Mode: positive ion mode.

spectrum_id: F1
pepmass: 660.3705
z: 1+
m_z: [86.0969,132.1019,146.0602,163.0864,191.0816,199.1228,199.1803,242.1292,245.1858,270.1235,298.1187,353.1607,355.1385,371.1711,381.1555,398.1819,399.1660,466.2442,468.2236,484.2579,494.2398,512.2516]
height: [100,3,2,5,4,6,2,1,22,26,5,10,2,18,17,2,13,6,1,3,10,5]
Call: C32H50N7O8+; most likely C32H46N6O8 as [M+NH4]+. No structure assigned. Another ion of the same compound would help confirm this. Estimated probability 0.91. It comes off at 7.9 min.
Peaks: 512.2516: C26H34N5O6+ loss of C6H16N2O2 | 494.2398: C23H34N4O8+• | 466.2442: C24H36NO8+ loss of C8H14N6 | 298.1187: C16H16N3O3+ | 270.1235: C15H16N3O2+ | 245.1858: C12H25N2O3+ | 199.1228: C13H15N2+ | 191.0816: C10H11N2O2+ | 163.0864: C9H11N2O+ | 86.0969: C5H12N+

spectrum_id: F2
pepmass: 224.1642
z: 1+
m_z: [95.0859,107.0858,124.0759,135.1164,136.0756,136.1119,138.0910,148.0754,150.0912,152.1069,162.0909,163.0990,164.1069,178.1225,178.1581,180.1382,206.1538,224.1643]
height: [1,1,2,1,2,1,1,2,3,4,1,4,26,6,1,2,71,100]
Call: C13H22NO2+; most likely C13H21NO2 as [M+H]+. No structure assigned. Estimated probability 0.86. It comes off at 8.0 min.
Peaks: 224.1643: C13H22NO2+ (precursor) | 206.1538: C13H20NO+ loss of H2O | 178.1225: C11H16NO+ loss of C2H6O | 164.1069: C10H14NO+ loss of C3H8O | 152.1069: C9H14NO+ loss of C4H8O | 150.0912: C9H12NO+ loss of C4H10O

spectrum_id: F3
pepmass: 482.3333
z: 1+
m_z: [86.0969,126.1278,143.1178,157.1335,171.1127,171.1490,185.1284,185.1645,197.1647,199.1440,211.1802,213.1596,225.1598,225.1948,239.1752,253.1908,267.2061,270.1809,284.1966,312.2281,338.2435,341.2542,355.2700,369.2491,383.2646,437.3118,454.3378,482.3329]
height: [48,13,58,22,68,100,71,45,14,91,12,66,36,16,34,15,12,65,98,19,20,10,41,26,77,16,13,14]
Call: C24H44N5O5+; most likely C24H43N5O5 as [M+H]+. No structure assigned. Class: Carboxylic acids and derivatives. Estimated probability 0.99. It comes off at 8.0 min.
Peaks: 482.3329: C24H44N5O5+ (precursor) | 437.3118: C23H41N4O4+ loss of CH3NO | 355.2700: C18H35N4O3+ loss of C6H9NO2 | 338.2435: C18H32N3O3+ loss of C6H12N2O2 | 312.2281: C16H30N3O3+ loss of C8H14N2O2 | 284.1966: C14H26N3O3+ loss of C10H18N2O2 | 270.1809: C13H24N3O3+ | 267.2061: C13H25N5O+• | 253.1908: C14H25N2O2+ | 239.1752: C13H23N2O2+ | 225.1598: C12H21N2O2+ | 213.1596: C11H21N2O2+ | 211.1802: C12H23N2O+ | 199.1440: C10H19N2O2+ | 197.1647: C11H21N2O+ | 185.1645: C10H21N2O+ | 185.1284: C9H17N2O2+ | 171.1490: C9H19N2O+ | 171.1127: C8H15N2O2+ | 157.1335: C8H17N2O+ | 143.1178: C7H15N2O+ | 126.1278: C8H16N+ | 86.0969: C5H12N+

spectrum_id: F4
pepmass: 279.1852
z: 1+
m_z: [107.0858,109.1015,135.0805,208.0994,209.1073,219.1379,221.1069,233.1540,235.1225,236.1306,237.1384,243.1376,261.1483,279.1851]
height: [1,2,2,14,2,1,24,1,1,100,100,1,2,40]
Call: C19H23N2+; most likely C19H22N2 as [M+H]+. No structure assigned. Estimated probability 0.91. It comes off at 8.0 min.
Chance of each structure for C19H22N2 [M+H]+: CCN(c1ccc(-c2cc3ccccc3[nH]2)cc1)C(C)C (in silico): 0.10 | none of these: 0.90
Peaks: 279.1851: C19H23N2+ (precursor) | 237.1384: C16H17N2+ loss of C3H6 | 236.1306: C16H16N2+• | 221.1069: C15H13N2+ loss of C4H10 | 208.0994: C14H12N2+•

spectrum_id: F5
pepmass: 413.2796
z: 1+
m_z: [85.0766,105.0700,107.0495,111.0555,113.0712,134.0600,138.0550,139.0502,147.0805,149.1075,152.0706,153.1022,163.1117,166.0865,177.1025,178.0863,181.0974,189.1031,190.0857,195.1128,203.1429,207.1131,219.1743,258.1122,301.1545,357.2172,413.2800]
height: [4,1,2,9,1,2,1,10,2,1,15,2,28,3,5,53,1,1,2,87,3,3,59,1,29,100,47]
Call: C25H37N2O3+; most likely C25H36N2O3 as [M+H]+. No structure assigned. Estimated probability 0.96. It comes off at 8.0 min.
Peaks: 413.2800: C25H37N2O3+ (precursor) | 357.2172: C21H29N2O3+ loss of C4H8 | 301.1545: C17H21N2O3+ loss of C8H16 | 219.1743: C15H23O+ loss of C10H14N2O2 | 195.1128: C10H15N2O2+ | 178.0863: C10H12NO2+ | 177.1025: C10H13N2O+ | 163.1117: C11H15O+ | 152.0706: C8H10NO2+ | 139.0502: C6H7N2O2+ | 111.0555: C5H7N2O+ | 85.0766: C4H9N2+

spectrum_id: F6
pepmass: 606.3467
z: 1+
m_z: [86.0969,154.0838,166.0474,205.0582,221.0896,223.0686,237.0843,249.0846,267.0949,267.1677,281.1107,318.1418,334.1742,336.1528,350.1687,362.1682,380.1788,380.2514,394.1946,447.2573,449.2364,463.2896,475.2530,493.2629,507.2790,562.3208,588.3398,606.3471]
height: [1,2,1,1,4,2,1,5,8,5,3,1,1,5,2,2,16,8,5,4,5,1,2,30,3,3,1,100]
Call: C28H49N5NaO8+; most likely C28H49N5O8 as [M+Na]+. No structure assigned. Class: Carboxylic acids and derivatives. Estimated probability 0.98. It comes off at 8.1 min.
Peaks: 606.3471: C28H49N5NaO8+ (precursor) | 562.3208: C26H45N5NaO7+ loss of C2H4O | 507.2790: C23H40N4NaO7+ loss of C5H9NO | 493.2629: C22H38N4NaO7+ loss of C6H11NO | 475.2530: C22H36N4NaO6+ loss of C6H13NO2 | 447.2573: C21H36N4NaO5+ loss of C7H13NO3 | 380.2514: C15H34N5O6+ | 249.0846: C10H14N2NaO4+ | 154.0838: C6H13NNaO2+

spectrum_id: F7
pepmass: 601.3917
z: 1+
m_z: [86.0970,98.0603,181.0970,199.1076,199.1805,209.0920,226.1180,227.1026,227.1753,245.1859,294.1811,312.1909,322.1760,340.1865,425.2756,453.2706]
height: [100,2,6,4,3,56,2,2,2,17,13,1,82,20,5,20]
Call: Composition C28H53N6O8+; not identified further. Another ion of the same compound would help confirm this. Estimated probability 0.95. It comes off at 8.1 min.
Peaks: 453.2706: C22H37N4O6+ loss of C6H16N2O2 | 425.2756: C21H37N4O5+ loss of C7H16N2O3 | 322.1760: C16H24N3O4+ | 294.1811: C15H24N3O3+ | 245.1859: C12H25N2O3+ | 209.0920: C10H13N2O3+ | 181.0970: C9H13N2O2+ | 86.0970: C5H12N+

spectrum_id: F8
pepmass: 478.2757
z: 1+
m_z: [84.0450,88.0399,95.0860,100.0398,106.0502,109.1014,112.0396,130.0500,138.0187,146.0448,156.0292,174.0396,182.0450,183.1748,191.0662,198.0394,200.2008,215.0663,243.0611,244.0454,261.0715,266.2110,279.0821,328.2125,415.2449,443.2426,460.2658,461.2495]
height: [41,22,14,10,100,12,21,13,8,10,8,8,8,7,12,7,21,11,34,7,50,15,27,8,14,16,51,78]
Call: The ion is best explained as C21H40N3O9+. It comes off at 8.1 min.
Peaks: 461.2495: C21H37N2O9+ loss of NH3 | 460.2658: C21H38N3O8+ loss of H2O | 415.2449: C20H35N2O7+ loss of CH5NO2 | 328.2125: C17H30NO5+ loss of C4H10N2O4 | 279.0821: C9H15N2O8+ loss of C12H25NO | 244.0454: C9H10NO7+ | 243.0611: C9H11N2O6+ | 215.0663: C8H11N2O5+ | 200.2008: C12H26NO+ | 198.0394: C8H8NO5+ | 191.0662: C6H11N2O5+ | 183.1748: C12H23O+ | 182.0450: C8H8NO4+ | 174.0396: C6H8NO5+ | 156.0292: C6H6NO4+ | 146.0448: C5H8NO4+ | 138.0187: C6H4NO3+ | 130.0500: C5H8NO3+ | 112.0396: C5H6NO2+ | 109.1014: C8H13+ | 106.0502: C3H8NO3+ | 100.0398: C4H6NO2+ | 95.0860: C7H11+ | 88.0399: C3H6NO2+ | 84.0450: C4H6NO+

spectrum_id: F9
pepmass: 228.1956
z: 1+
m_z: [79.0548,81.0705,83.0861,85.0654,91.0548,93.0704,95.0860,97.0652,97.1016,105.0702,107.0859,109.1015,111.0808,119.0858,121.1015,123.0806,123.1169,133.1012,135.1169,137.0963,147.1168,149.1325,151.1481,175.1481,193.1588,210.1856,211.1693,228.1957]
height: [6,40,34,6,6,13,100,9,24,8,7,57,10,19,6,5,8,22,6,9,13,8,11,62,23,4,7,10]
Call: Composition C13H26NO2+; not identified further. Class: Fatty Acyls. Estimated probability 1.00. It comes off at 8.2 min.
Peaks: 228.1957: C13H26NO2+ (precursor) | 211.1693: C13H23O2+ loss of NH3 | 193.1588: C13H21O+ loss of H2O + NH3 | 175.1481: C13H19+ loss of 2 H2O + NH3 | 151.1481: C11H19+ loss of C2H7NO2 | 149.1325: C11H17+ loss of C2H9NO2 | 147.1168: C11H15+ loss of C2H11NO2 | 135.1169: C10H15+ loss of C3H11NO2 | 133.1012: C10H13+ loss of C3H13NO2 | 123.1169: C9H15+ loss of C4H11NO2 | 123.0806: C8H11O+ loss of C5H15NO | 121.1015: C9H13+ loss of C4H13NO2 | 119.0858: C9H11+ loss of C4H15NO2 | 111.0808: C7H11O+ loss of C6H15NO | 109.1015: C8H13+ loss of C5H13NO2 | 107.0859: C8H11+ loss of C5H15NO2 | 105.0702: C8H9+ loss of C5H17NO2 | 97.1016: C7H13+ loss of C6H13NO2 | 97.0652: C6H9O+ loss of C7H17NO | 95.0860: C7H11+ loss of C6H15NO2 | 93.0704: C7H9+ loss of C6H17NO2 | 91.0548: C7H7+ loss of C6H19NO2 | 85.0654: C5H9O+ loss of C8H17NO | 83.0861: C6H11+ loss of C7H15NO2 | 81.0705: C6H9+ loss of C7H17NO2 | 79.0548: C6H7+ loss of C7H19NO2

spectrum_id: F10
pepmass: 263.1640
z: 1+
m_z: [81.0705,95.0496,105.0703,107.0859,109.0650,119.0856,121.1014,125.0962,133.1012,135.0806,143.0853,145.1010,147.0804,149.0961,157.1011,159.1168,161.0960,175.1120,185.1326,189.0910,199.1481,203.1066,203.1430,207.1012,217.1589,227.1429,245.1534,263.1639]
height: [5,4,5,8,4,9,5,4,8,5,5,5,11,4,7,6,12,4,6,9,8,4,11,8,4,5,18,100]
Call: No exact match. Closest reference: parthenolide, C=C1C(=O)OC2C1CCC(C)=CCCC1(C)OC21 ([M+H]+ 249.1485), shifted by +14.0157 (+CH2). That gives C16H22O3 ([M+H]+). The scaffold is a hypothesis. It comes off at 8.2 min.
Peaks: 263.1639: C16H23O3+ (precursor) | 245.1534: C16H21O2+ loss of H2O | 227.1429: C16H19O+ loss of 2 H2O | 217.1589: C15H21O+ loss of CH2O2 | 203.1430: C14H19O+ loss of C2H4O2 | 203.1066: C13H15O2+ loss of C3H8O | 199.1481: C15H19+ loss of CH2O2 + H2O | 189.0910: C12H13O2+ loss of C4H10O | 185.1326: C14H17+ loss of C2H6O3 | 175.1120: C12H15O+ loss of C4H8O2 | 161.0960: C11H13O+ loss of C5H10O2 | 159.1168: C12H15+ loss of C4H8O3 | 157.1011: C12H13+ loss of C4H10O3 | 147.0804: C10H11O+ loss of C6H12O2 | 145.1010: C11H13+ loss of C5H10O3 | 143.0853: C11H11+ loss of C5H12O3 | 135.0806: C9H11O+ loss of C7H12O2 | 133.1012: C10H13+ loss of C6H10O3 | 121.1014: C9H13+ loss of C7H10O3 | 119.0856: C9H11+ loss of C7H12O3 | 109.0650: C7H9O+ loss of C9H14O2 | 107.0859: C8H11+ loss of C8H12O3 | 105.0703: C8H9+ loss of C8H14O3 | 81.0705: C6H9+ loss of C10H14O3

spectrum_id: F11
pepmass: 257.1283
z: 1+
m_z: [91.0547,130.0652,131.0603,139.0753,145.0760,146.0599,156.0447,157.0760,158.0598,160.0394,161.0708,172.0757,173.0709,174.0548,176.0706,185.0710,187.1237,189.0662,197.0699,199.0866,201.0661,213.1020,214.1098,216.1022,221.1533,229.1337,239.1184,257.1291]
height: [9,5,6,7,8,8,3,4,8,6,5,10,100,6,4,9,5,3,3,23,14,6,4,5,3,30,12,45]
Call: Composition C15H17N2O2+; not identified further. Estimated probability 1.00. It comes off at 8.2 min.
Peaks: 257.1291: C15H17N2O2+ (precursor) | 239.1184: C15H15N2O+ loss of H2O | 229.1337: C14H17N2O+ loss of CO | 216.1022: C13H14NO2+ loss of C2H3N | 213.1020: C13H13N2O+ loss of C2H4O | 201.0661: C11H9N2O2+ loss of C4H8 | 199.0866: C12H11N2O+ loss of C3H6O | 187.1237: C12H15N2+ loss of C3H2O2 | 185.0710: C11H9N2O+ loss of C4H8O | 176.0706: C10H10NO2+ loss of C5H7N | 174.0548: C10H8NO2+ loss of C5H9N | 173.0709: C10H9N2O+ loss of C5H8O | 172.0757: C11H10NO+ loss of C4H7NO | 161.0708: C9H9N2O+ loss of C6H8O | 160.0394: C9H6NO2+ loss of C6H11N | 158.0598: C10H8NO+ loss of C5H9NO | 157.0760: C10H9N2+ loss of C5H8O2 | 146.0599: C9H8NO+ loss of C6H9NO | 145.0760: C9H9N2+ loss of C6H8O2 | 139.0753: C8H11O2+ loss of C7H6N2 | 131.0603: C8H7N2+ loss of C7H10O2 | 130.0652: C9H8N+ loss of C6H9NO2 | 91.0547: C7H7+ loss of C8H10N2O2

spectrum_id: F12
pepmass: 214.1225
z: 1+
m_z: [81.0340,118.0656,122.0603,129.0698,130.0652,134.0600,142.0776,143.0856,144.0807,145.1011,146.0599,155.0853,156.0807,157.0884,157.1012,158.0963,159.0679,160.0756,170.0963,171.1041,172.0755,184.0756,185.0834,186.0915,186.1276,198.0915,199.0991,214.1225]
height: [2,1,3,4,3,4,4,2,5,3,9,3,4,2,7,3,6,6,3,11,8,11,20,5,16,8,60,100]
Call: Composition C14H16NO+; not identified further. Estimated probability 1.00. It comes off at 8.3 min.
Peaks: 214.1225: C14H16NO+ (precursor) | 199.0991: C13H13NO+• | 198.0915: C13H12NO+ loss of CH4 | 186.1276: C13H16N+ loss of CO | 186.0915: C12H12NO+ loss of C2H4 | 185.0834: C12H11NO+• | 184.0756: C12H10NO+ loss of C2H6 | 172.0755: C11H10NO+ loss of C3H6 | 171.1041: C12H13N+• | 170.0963: C12H12N+ loss of C2H4O | 160.0756: C10H10NO+ loss of C4H6 | 158.0963: C11H12N+ loss of C3H4O | 157.1012: C12H13+ loss of C2H3NO | 156.0807: C11H10N+ loss of C3H6O | 155.0853: C12H11+ loss of C2H5NO | 146.0599: C9H8NO+ loss of C5H8 | 145.1011: C11H13+ loss of C3H3NO | 144.0807: C10H10N+ loss of C4H6O | 134.0600: C8H8NO+ loss of C6H8 | 130.0652: C9H8N+ loss of C5H8O | 129.0698: C10H9+ loss of C4H7NO | 122.0603: C7H8NO+ loss of C7H8

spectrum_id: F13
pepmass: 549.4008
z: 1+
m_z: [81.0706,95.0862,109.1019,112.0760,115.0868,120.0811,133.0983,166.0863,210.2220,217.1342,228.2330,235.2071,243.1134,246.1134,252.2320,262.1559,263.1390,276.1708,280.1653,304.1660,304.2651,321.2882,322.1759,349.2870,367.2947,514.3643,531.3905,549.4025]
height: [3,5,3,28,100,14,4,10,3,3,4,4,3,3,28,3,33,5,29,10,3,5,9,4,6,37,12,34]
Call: C30H53N4O5+; most likely C30H52N4O5 as [M+H]+. No structure assigned. Estimated probability 0.93. It comes off at 8.3 min.
Peaks: 549.4025: C30H53N4O5+ (precursor) | 531.3905: C30H51N4O4+ loss of H2O | 514.3643: C30H48N3O4+ loss of H2O + NH3 | 349.2870: C21H37N2O2+ | 322.1759: C16H24N3O4+ | 304.1660: C16H22N3O3+ | 280.1653: C14H22N3O3+ | 276.1708: C15H22N3O2+ | 263.1390: C14H19N2O3+ | 252.2320: C16H30NO+ | 228.2330: C14H30NO+ | 166.0863: C9H12NO2+ | 120.0811: C8H10N+ | 115.0868: C5H11N2O+ | 112.0760: C6H10NO+ | 95.0862: C7H11+

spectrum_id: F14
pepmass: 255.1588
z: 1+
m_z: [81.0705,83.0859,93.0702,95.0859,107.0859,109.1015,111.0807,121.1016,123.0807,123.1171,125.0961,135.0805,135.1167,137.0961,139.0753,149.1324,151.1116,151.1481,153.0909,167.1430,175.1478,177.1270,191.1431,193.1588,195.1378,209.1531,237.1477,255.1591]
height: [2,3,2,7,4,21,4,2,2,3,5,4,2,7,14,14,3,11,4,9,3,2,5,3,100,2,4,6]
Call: Composition C14H23O4+; not identified further. Estimated probability 0.99. It comes off at 8.4 min.
Peaks: 255.1591: C14H23O4+ (precursor) | 195.1378: C12H19O2+ loss of C2H4O2 | 191.1431: C13H19O+ loss of CH2O2 + H2O | 167.1430: C11H19O+ loss of C3H4O3 | 151.1481: C11H19+ loss of C3H4O4 | 149.1324: C11H17+ loss of C3H6O4 | 139.0753: C8H11O2+ loss of C6H12O2 | 137.0961: C9H13O+ loss of C5H10O3 | 135.0805: C9H11O+ loss of C5H12O3 | 125.0961: C8H13O+ loss of C6H10O3 | 109.1015: C8H13+ loss of C6H10O4 | 95.0859: C7H11+ loss of C7H12O4

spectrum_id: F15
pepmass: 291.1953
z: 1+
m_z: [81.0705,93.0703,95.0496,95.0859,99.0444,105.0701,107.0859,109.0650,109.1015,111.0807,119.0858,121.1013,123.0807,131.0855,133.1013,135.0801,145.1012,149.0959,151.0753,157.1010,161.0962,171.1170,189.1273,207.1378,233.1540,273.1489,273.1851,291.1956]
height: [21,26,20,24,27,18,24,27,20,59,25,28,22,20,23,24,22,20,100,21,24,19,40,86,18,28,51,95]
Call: Composition C18H27O3+; not identified further. Estimated probability 0.99. It comes off at 8.4 min.
Peaks: 291.1956: C18H27O3+ (precursor) | 273.1851: C18H25O2+ loss of H2O | 233.1540: C15H21O2+ loss of C3H6O | 207.1378: C13H19O2+ loss of C5H8O | 189.1273: C13H17O+ loss of C5H10O2 | 171.1170: C13H15+ loss of C5H12O3 | 161.0962: C11H13O+ loss of C7H14O2 | 157.1010: C12H13+ loss of C6H14O3 | 151.0753: C9H11O2+ loss of C9H16O | 149.0959: C10H13O+ loss of C8H14O2 | 145.1012: C11H13+ loss of C7H14O3 | 135.0801: C9H11O+ loss of C9H16O2 | 133.1013: C10H13+ loss of C8H14O3 | 131.0855: C10H11+ loss of C8H16O3 | 123.0807: C8H11O+ loss of C10H16O2 | 121.1013: C9H13+ loss of C9H14O3 | 119.0858: C9H11+ loss of C9H16O3 | 111.0807: C7H11O+ loss of C11H16O2 | 109.1015: C8H13+ loss of C10H14O3 | 109.0650: C7H9O+ loss of C11H18O2 | 107.0859: C8H11+ loss of C10H16O3 | 105.0701: C8H9+ loss of C10H18O3 | 99.0444: C5H7O2+ loss of C13H20O | 95.0859: C7H11+ loss of C11H16O3 | 95.0496: C6H7O+ loss of C12H20O2 | 93.0703: C7H9+ loss of C11H18O3 | 81.0705: C6H9+

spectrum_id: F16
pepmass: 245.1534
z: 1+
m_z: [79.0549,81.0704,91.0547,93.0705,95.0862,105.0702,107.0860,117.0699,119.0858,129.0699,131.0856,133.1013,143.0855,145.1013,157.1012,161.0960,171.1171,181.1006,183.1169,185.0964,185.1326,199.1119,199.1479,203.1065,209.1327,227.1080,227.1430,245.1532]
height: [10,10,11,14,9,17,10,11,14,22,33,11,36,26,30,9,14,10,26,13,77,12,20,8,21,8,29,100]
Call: Composition C16H21O2+; not identified further. Estimated probability 1.00. It comes off at 8.6 min.
Peaks: 245.1532: C16H21O2+ (precursor) | 227.1430: C16H19O+ loss of H2O | 209.1327: C16H17+ loss of 2 H2O | 203.1065: C13H15O2+ loss of C3H6 | 199.1479: C15H19+ loss of CH2O2 | 199.1119: C14H15O+ loss of C2H6O | 185.1326: C14H17+ loss of C2H4O2 | 185.0964: C13H13O+ loss of C3H8O | 183.1169: C14H15+ loss of C2H6O2 | 171.1171: C13H15+ loss of C3H6O2 | 161.0960: C11H13O+ loss of C5H8O | 157.1012: C12H13+ loss of C4H8O2 | 145.1013: C11H13+ loss of C5H8O2 | 143.0855: C11H11+ loss of C5H10O2 | 133.1013: C10H13+ loss of C6H8O2 | 131.0856: C10H11+ loss of C6H10O2 | 129.0699: C10H9+ loss of C6H12O2 | 119.0858: C9H11+ loss of C7H10O2 | 117.0699: C9H9+ loss of C7H12O2 | 107.0860: C8H11+ loss of C8H10O2 | 105.0702: C8H9+ loss of C8H12O2 | 95.0862: C7H11+ loss of C9H10O2 | 93.0705: C7H9+ loss of C9H12O2 | 91.0547: C7H7+ loss of C9H14O2 | 81.0704: C6H9+ loss of C10H12O2 | 79.0549: C6H7+ loss of C10H14O2

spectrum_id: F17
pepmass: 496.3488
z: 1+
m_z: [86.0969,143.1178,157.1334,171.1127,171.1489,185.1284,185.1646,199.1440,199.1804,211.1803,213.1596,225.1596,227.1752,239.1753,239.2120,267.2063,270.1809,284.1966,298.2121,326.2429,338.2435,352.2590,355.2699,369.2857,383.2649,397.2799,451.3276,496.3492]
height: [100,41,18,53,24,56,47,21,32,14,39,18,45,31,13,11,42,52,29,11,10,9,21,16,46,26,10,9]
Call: C25H46N5O5+; most likely C25H45N5O5 as [M+H]+. No structure assigned. Class: Carboxylic acids and derivatives. Estimated probability 1.00. It comes off at 8.6 min.
Peaks: 496.3492: C25H46N5O5+ (precursor) | 451.3276: C24H43N4O4+ loss of CH3NO | 383.2649: C19H35N4O4+ loss of C6H11NO | 369.2857: C19H37N4O3+ loss of C6H9NO2 | 355.2699: C18H35N4O3+ loss of C7H11NO2 | 338.2435: C18H32N3O3+ loss of C7H14N2O2 | 298.2121: C15H28N3O3+ loss of C10H18N2O2 | 284.1966: C14H26N3O3+ | 270.1809: C13H24N3O3+ | 267.2063: C13H25N5O+• | 239.2120: C14H27N2O+ | 239.1753: C13H23N2O2+ | 227.1752: C12H23N2O2+ | 225.1596: C12H21N2O2+ | 213.1596: C11H21N2O2+ | 211.1803: C12H23N2O+ | 199.1804: C11H23N2O+ | 199.1440: C10H19N2O2+ | 185.1646: C10H21N2O+ | 185.1284: C9H17N2O2+ | 171.1489: C9H19N2O+ | 171.1127: C8H15N2O2+ | 157.1334: C8H17N2O+ | 143.1178: C7H15N2O+ | 86.0969: C5H12N+

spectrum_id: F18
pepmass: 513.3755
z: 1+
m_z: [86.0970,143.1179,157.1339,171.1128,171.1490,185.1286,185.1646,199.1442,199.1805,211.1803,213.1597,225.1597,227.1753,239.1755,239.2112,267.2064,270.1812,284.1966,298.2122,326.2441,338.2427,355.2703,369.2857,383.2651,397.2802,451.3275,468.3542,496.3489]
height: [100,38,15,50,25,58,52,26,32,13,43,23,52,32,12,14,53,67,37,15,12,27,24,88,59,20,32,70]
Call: C25H49N6O5+; most likely C25H45N5O5 as [M+NH4]+. No structure assigned. Class: Carboxylic acids and derivatives. Estimated probability 0.99. It comes off at 8.6 min.
Peaks: 496.3489: C25H46N5O5+ loss of NH3 | 468.3542: C24H46N5O4+ loss of CH3NO | 451.3275: C24H43N4O4+ loss of CH6N2O | 383.2651: C19H35N4O4+ loss of C6H14N2O | 369.2857: C19H37N4O3+ loss of C6H12N2O2 | 355.2703: C18H35N4O3+ loss of C7H14N2O2 | 338.2427: C16H30N6O2+• | 326.2441: C17H32N3O3+ loss of C8H17N3O2 | 270.1812: C13H24N3O3+ | 239.1755: C13H23N2O2+ | 227.1753: C12H23N2O2+ | 225.1597: C12H21N2O2+ | 213.1597: C11H21N2O2+ | 211.1803: C12H23N2O+ | 199.1805: C11H23N2O+ | 199.1442: C10H19N2O2+ | 185.1646: C10H21N2O+ | 185.1286: C9H17N2O2+ | 171.1490: C9H19N2O+ | 171.1128: C8H15N2O2+ | 157.1339: C8H17N2O+ | 143.1179: C7H15N2O+ | 86.0970: C5H12N+

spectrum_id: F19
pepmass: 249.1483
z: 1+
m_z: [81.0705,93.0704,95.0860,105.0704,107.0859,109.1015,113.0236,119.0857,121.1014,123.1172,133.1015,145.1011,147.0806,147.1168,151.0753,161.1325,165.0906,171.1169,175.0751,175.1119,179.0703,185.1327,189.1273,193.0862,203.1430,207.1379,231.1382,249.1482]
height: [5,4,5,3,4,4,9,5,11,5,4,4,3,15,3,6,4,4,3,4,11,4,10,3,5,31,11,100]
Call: Composition C15H21O3+; not identified further. Estimated probability 1.00. It comes off at 8.8 min.
Peaks: 249.1482: C15H21O3+ (precursor) | 231.1382: C15H19O2+ loss of H2O | 207.1379: C13H19O2+ loss of C2H2O | 203.1430: C14H19O+ loss of CH2O2 | 193.0862: C11H13O3+ loss of C4H8 | 189.1273: C13H17O+ loss of C2H4O2 | 185.1327: C14H17+ loss of CH2O2 + H2O | 179.0703: C10H11O3+ loss of C5H10 | 175.1119: C12H15O+ loss of C3H6O2 | 175.0751: C11H11O2+ loss of C4H10O | 171.1169: C13H15+ loss of C2H6O3 | 165.0906: C10H13O2+ loss of C5H8O | 161.1325: C12H17+ loss of C3H4O3 | 151.0753: C9H11O2+ loss of C6H10O | 147.1168: C11H15+ loss of C4H6O3 | 147.0806: C10H11O+ loss of C5H10O2 | 145.1011: C11H13+ loss of C4H8O3 | 133.1015: C10H13+ loss of C5H8O3 | 123.1172: C9H15+ loss of C6H6O3 | 121.1014: C9H13+ loss of C6H8O3 | 119.0857: C9H11+ loss of C6H10O3 | 113.0236: C5H5O3+ loss of C10H16 | 109.1015: C8H13+ loss of C7H8O3 | 107.0859: C8H11+ loss of C7H10O3 | 105.0704: C8H9+ loss of C7H12O3 | 95.0860: C7H11+ loss of C8H10O3 | 93.0704: C7H9+ loss of C8H12O3 | 81.0705: C6H9+ loss of C9H12O3

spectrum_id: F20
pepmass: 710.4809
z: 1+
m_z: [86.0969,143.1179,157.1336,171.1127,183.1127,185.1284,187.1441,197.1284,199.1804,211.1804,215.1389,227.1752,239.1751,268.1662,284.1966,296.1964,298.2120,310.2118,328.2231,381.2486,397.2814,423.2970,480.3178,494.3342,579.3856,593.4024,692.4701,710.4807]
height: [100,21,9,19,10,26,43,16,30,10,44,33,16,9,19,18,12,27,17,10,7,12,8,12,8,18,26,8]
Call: C35H64N7O8+; most likely C35H63N7O8 as [M+H]+. No structure assigned. Class: Carboxylic acids and derivatives. Estimated probability 0.99. It comes off at 8.9 min.
Peaks: 710.4807: C35H64N7O8+ (precursor) | 692.4701: C35H62N7O7+ loss of H2O | 593.4024: C30H53N6O6+ loss of C5H11NO2 | 494.3342: C25H44N5O5+ | 480.3178: C24H42N5O5+ | 381.2486: C18H37O8+ | 328.2231: C16H30N3O4+ | 310.2118: C14H26N6O2+• | 298.2120: C13H26N6O2+• | 296.1964: C13H24N6O2+• | 268.1662: C13H22N3O3+ | 239.1751: C13H23N2O2+ | 227.1752: C12H23N2O2+ | 215.1389: C10H19N2O3+ | 211.1804: C12H23N2O+ | 199.1804: C11H23N2O+ | 197.1284: C10H17N2O2+ | 187.1441: C9H19N2O2+ | 185.1284: C9H17N2O2+ | 183.1127: C9H15N2O2+ | 171.1127: C8H15N2O2+ | 157.1336: C8H17N2O+ | 143.1179: C7H15N2O+ | 86.0969: C5H12N+

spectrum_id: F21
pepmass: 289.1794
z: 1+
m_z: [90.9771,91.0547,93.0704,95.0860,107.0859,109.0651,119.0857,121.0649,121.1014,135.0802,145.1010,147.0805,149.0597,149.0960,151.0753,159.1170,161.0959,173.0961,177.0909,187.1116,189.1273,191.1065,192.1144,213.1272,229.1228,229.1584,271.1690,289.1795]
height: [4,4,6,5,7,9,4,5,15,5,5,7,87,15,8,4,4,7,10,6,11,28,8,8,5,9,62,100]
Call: Composition C18H25O3+; not identified further. Estimated probability 1.00. It comes off at 8.9 min.
Peaks: 289.1795: C18H25O3+ (precursor) | 271.1690: C18H23O2+ loss of H2O | 229.1584: C16H21O+ loss of C2H4O2 | 229.1228: C15H17O2+ loss of C3H8O | 213.1272: C15H17O+ loss of C3H8O2 | 191.1065: C12H15O2+ loss of C6H10O | 189.1273: C13H17O+ loss of C5H8O2 | 187.1116: C13H15O+ loss of C5H10O2 | 177.0909: C11H13O2+ loss of C7H12O | 173.0961: C12H13O+ loss of C6H12O2 | 161.0959: C11H13O+ loss of C7H12O2 | 159.1170: C12H15+ loss of C6H10O3 | 151.0753: C9H11O2+ loss of C9H14O | 149.0960: C10H13O+ loss of C8H12O2 | 149.0597: C9H9O2+ loss of C9H16O | 147.0805: C10H11O+ loss of C8H14O2 | 145.1010: C11H13+ loss of C7H12O3 | 135.0802: C9H11O+ loss of C9H14O2 | 121.1014: C9H13+ loss of C9H12O3 | 121.0649: C8H9O+ loss of C10H16O2 | 119.0857: C9H11+ loss of C9H14O3 | 109.0651: C7H9O+ loss of C11H16O2 | 107.0859: C8H11+ loss of C10H14O3 | 95.0860: C7H11+ loss of C11H14O3 | 93.0704: C7H9+ loss of C11H16O3 | 91.0547: C7H7+ loss of C11H18O3

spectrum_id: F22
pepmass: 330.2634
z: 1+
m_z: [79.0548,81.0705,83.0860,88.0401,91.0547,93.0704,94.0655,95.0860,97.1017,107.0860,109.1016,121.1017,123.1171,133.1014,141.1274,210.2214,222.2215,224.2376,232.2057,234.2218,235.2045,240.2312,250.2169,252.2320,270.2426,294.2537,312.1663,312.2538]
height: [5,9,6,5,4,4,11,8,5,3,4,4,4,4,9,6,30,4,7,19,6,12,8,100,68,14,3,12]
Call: C18H36NO4+; most likely C18H35NO4 as [M+H]+. No structure assigned. Estimated probability 0.91. It comes off at 9.1 min.
Peaks: 312.2538: C18H34NO3+ loss of H2O | 270.2426: C16H32NO2+ loss of C2H4O2 | 252.2320: C16H30NO+ loss of C2H6O3 | 250.2169: C16H28NO+ loss of C2H8O3 | 234.2218: C16H28N+ loss of C2H8O4 | 232.2057: C16H26N+ loss of C2H10O4 | 222.2215: C15H28N+ loss of C3H8O4 | 210.2214: C14H28N+ loss of C4H8O4 | 141.1274: C9H17O+ loss of C9H19NO3 | 121.1017: C9H13+ | 109.1016: C8H13+ | 97.1017: C7H13+ | 95.0860: C7H11+ | 94.0655: C6H8N+ | 93.0704: C7H9+ | 88.0401: C3H6NO2+ | 83.0860: C6H11+ | 81.0705: C6H9+ | 79.0548: C6H7+

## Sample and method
Source given for the study: environmental samples
Instrument: Q Exactive
Preparation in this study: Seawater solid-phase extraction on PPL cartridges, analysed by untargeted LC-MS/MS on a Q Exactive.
Extract: PPL solid-phase extraction
Material: coastal sea water DOM
Study: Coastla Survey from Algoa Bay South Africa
